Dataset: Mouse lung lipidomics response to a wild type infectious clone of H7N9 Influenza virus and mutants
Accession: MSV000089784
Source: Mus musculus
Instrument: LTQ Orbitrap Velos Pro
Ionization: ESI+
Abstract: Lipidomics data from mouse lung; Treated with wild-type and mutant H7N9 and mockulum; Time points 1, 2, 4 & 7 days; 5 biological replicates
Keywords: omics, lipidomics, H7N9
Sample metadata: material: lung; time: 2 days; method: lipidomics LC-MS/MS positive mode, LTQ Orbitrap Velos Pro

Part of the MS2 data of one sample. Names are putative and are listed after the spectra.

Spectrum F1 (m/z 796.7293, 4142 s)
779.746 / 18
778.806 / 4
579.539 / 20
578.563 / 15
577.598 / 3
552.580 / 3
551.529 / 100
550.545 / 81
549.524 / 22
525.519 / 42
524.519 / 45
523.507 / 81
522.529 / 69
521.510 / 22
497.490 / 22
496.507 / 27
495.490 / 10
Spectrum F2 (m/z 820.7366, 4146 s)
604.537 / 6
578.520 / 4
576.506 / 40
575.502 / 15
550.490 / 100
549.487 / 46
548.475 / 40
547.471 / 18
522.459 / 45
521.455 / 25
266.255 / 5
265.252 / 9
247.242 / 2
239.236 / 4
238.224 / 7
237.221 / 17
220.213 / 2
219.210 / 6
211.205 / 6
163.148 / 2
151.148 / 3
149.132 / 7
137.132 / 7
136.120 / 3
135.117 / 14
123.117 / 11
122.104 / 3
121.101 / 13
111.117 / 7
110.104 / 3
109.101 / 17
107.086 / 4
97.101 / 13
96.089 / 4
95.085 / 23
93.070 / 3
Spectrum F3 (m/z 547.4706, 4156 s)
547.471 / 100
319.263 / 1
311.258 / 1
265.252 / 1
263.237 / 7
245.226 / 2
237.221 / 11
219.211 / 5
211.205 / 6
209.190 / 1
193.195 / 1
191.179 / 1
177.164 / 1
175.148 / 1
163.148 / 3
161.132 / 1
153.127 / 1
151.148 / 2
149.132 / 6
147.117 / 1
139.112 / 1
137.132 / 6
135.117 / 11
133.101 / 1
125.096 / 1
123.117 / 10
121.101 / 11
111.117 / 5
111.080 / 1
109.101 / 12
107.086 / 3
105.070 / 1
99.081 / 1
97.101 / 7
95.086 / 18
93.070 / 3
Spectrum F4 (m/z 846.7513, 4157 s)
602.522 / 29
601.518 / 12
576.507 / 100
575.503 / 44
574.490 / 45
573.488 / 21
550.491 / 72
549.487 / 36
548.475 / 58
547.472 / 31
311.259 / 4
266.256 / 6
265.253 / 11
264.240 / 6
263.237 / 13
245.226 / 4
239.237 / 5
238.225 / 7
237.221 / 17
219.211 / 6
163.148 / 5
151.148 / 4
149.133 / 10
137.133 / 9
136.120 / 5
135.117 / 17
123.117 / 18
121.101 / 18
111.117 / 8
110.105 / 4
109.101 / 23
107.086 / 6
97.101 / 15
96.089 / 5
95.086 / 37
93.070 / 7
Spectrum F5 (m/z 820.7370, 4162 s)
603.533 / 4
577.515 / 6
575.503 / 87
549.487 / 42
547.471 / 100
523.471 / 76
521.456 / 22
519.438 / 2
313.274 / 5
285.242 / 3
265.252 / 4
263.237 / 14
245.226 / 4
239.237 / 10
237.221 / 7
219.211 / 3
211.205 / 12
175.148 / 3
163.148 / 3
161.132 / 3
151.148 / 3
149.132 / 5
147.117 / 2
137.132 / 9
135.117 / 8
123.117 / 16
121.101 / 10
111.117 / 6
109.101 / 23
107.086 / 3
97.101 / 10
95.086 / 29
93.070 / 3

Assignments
F1 (796.7293): Not annotated.
F2 (820.7366): Level 3: TG 48:2 | C51H94O6 | [M+NH4]+.
Peaks:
  95.085 C7H11+
  97.101 C7H13+
  109.101 C8H13+
  111.117 C8H15+
  121.101 C9H13+
  123.117 C9H15+
  135.117 C10H15+
  137.132 C10H17+
  149.132 C11H17+
  211.205 C14H27O+
  219.210 C16H27+
  237.221 C16H29O+
  265.252 C18H33O+
  521.455 C33H61O4+
  547.471 C35H63O4+
  549.487 C35H65O4+
  575.502 C37H67O4+
F3 (547.4706): Composition C35H63O4+; not identified further.
Peaks:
  93.070 C7H9+
  95.086 C7H11+
  97.101 C7H13+
  99.081 C6H11O+
  105.070 C8H9+
  107.086 C8H11+
  109.101 C8H13+
  111.080 C7H11O+
  111.117 C8H15+
  121.101 C9H13+
  123.117 C9H15+
  125.096 C8H13O+
  133.101 C10H13+
  135.117 C10H15+
  137.132 C10H17+
  139.112 C9H15O+
  147.117 C11H15+
  149.132 C11H17+
  151.148 C11H19+
  153.127 C10H17O+
  161.132 C12H17+
  163.148 C12H19+
  175.148 C13H19+
  177.164 C13H21+
  191.179 C14H23+
  193.195 C14H25+
  209.190 C14H25O+
  211.205 C14H27O+
  219.211 C16H27+
  237.221 C16H29O+
  245.226 C18H29+
  263.237 C18H31O+
  265.252 C18H33O+
  311.258 C19H35O3+
  319.263 C21H35O2+
  547.471 C35H63O4+ (precursor)
F4 (846.7513): triacylglycerol; TG 50:3; C53H96O6; [M+NH4]+.
Peaks:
  93.070 C7H9+
  95.086 C7H11+
  97.101 C7H13+
  107.086 C8H11+
  109.101 C8H13+
  111.117 C8H15+
  121.101 C9H13+
  123.117 C9H15+
  135.117 C10H15+
  137.133 C10H17+
  149.133 C11H17+
  151.148 C11H19+
  163.148 C12H19+
  219.211 C16H27+
  237.221 C16H29O+
  239.237 C16H31O+
  263.237 C18H31O+
  265.253 C18H33O+
  311.259 C19H35O3+
  547.472 C35H63O4+
  549.487 C35H65O4+
  573.488 C37H65O4+
  575.503 C37H67O4+
  601.518 C39H69O4+
F5 (820.7370): triacylglycerol; TG 48:2; C51H94O6; [M+NH4]+.
Peaks:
  95.086 C7H11+
  97.101 C7H13+
  109.101 C8H13+
  111.117 C8H15+
  121.101 C9H13+
  123.117 C9H15+
  135.117 C10H15+
  137.132 C10H17+
  149.132 C11H17+
  211.205 C14H27O+
  237.221 C16H29O+
  239.237 C16H31O+
  263.237 C18H31O+
  313.274 C19H37O3+
  521.456 C33H61O4+
  523.471 C33H63O4+
  547.471 C35H63O4+
  549.487 C35H65O4+
  575.503 C37H67O4+
